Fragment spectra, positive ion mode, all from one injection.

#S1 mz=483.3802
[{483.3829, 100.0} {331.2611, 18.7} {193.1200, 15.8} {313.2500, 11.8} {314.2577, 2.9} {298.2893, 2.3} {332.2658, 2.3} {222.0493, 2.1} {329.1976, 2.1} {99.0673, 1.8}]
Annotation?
No confident match or formula. RT 440 s.

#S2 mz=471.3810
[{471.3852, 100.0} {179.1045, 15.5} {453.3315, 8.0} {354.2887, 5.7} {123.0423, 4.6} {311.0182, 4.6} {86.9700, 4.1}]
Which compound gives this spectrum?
Unknown. RT 465 s.

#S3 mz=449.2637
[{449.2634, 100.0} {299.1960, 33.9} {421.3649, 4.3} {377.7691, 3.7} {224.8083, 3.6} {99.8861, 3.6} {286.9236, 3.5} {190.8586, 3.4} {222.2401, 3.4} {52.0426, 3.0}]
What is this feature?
Unassigned. RT 441 s.

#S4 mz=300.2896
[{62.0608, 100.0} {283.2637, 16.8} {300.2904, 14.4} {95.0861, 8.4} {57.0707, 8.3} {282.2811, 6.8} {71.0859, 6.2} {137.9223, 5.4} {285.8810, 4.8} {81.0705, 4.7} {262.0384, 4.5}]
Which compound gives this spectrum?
Putatively Palmitoylethanolamide (C18H37NO2, [M+H]+): CCCCCCCCCCCCCCCC(=O)NCCO Lipid shorthand: NAE 16:0. The spectrum does not place double bonds or branches. RT 434 s.
Assigned peaks: m/z 57.0707 C4H9+; m/z 62.0608 C2H8NO+; m/z 71.0859 C5H11+; m/z 81.0705 C6H9+; m/z 95.0861 C7H11+; m/z 283.2637 C18H35O2+ (NH3 lost); m/z 300.2904 precursor

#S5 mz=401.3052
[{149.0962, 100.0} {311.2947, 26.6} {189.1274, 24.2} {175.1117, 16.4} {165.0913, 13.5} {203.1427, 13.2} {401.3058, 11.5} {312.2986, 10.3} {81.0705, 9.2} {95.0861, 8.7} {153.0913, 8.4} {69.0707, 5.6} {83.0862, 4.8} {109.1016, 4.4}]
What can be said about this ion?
Best ion formula, uncertain: C26H41O3+. RT 457 s.
Assigned peaks: m/z 69.0707 C5H9+; m/z 81.0705 C6H9+; m/z 83.0862 C6H11+; m/z 95.0861 C7H11+; m/z 109.1016 C8H13+; m/z 149.0962 C10H13O+; m/z 153.0913 C9H13O2+; m/z 165.0913 C10H13O2+; m/z 175.1117 C12H15O+; m/z 189.1274 C13H17O+; m/z 203.1427 C14H19O+ (C12H22O2 lost); m/z 401.3058 precursor

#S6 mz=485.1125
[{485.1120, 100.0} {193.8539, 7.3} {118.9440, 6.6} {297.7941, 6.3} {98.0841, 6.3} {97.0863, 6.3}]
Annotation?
Unknown. RT 451 s.

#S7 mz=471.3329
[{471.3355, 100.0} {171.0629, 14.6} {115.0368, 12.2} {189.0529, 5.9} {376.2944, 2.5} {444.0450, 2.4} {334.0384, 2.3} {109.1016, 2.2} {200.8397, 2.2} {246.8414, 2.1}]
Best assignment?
Unknown. RT 436 s.

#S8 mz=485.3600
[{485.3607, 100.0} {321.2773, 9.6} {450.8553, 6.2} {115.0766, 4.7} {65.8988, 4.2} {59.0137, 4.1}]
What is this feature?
No annotation. RT 470 s.

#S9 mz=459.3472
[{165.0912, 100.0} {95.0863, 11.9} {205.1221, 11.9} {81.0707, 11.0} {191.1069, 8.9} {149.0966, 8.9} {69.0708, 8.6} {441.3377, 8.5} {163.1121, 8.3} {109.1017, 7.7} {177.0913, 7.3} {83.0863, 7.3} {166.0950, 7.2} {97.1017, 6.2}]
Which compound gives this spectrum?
The ion is C29H47O4+. RT 469 s.
Assigned peaks: m/z 69.0708 C5H9+; m/z 81.0707 C6H9+; m/z 83.0863 C6H11+; m/z 95.0863 C7H11+; m/z 97.1017 C7H13+; m/z 109.1017 C8H13+; m/z 149.0966 C10H13O+; m/z 163.1121 C11H15O+; m/z 165.0912 C10H13O2+; m/z 177.0913 C11H13O2+; m/z 191.1069 C12H15O2+; m/z 205.1221 C13H17O2+; m/z 441.3377 C29H45O3+ (H2O lost)

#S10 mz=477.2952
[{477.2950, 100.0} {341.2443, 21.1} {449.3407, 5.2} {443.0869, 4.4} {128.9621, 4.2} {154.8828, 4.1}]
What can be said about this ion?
Unknown. RT 475 s.

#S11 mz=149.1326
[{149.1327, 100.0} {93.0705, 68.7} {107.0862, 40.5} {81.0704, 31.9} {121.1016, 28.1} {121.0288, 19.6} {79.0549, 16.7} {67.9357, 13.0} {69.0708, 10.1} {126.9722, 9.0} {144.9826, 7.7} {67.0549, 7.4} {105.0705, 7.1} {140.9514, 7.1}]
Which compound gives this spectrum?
The ion is C11H17+. RT 467 s.
Assigned peaks: m/z 67.0549 C5H7+ (C6H10 lost); m/z 69.0708 C5H9+ (C6H8 lost); m/z 79.0549 C6H7+ (C5H10 lost); m/z 81.0704 C6H9+ (C5H8 lost); m/z 93.0705 C7H9+ (C4H8 lost); m/z 105.0705 C8H9+ (C3H8 lost); m/z 107.0862 C8H11+ (C3H6 lost); m/z 121.1016 C9H13+ (C2H4 lost); m/z 149.1327 precursor

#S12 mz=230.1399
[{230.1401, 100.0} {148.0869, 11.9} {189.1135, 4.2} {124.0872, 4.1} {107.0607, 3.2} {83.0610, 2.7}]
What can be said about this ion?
The ion is C12H16N5+. RT 460 s.
Assigned peaks: m/z 83.0610 C4H7N2+ (C8H9N3 lost); m/z 107.0607 C6H7N2+ (C6H9N3 lost); m/z 124.0872 C6H10N3+ (C6H6N2 lost); m/z 148.0869 C8H10N3+ (C4H6N2 lost); m/z 189.1135 C10H13N4+ (C2H3N lost); m/z 230.1401 precursor

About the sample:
Organism or sample type: Rattus norvegicus
Mass spectrometer: Q Exactive
Study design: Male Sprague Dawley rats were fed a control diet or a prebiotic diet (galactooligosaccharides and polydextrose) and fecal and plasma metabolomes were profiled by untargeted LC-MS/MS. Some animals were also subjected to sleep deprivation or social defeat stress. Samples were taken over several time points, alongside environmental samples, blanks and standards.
Run details: treatment: control diet; extract: methanol-water methanol-water (1:1); method: C18 reverse phase, positive mode, Q Exactive; material: feces; sleep: ad libitum; strain: Sprague Dawley; time: time point 3; latitude and longitude as deposited: 42.06 N, 87.67 W
Study: ONR Primary - Stool and Plasma
Tags: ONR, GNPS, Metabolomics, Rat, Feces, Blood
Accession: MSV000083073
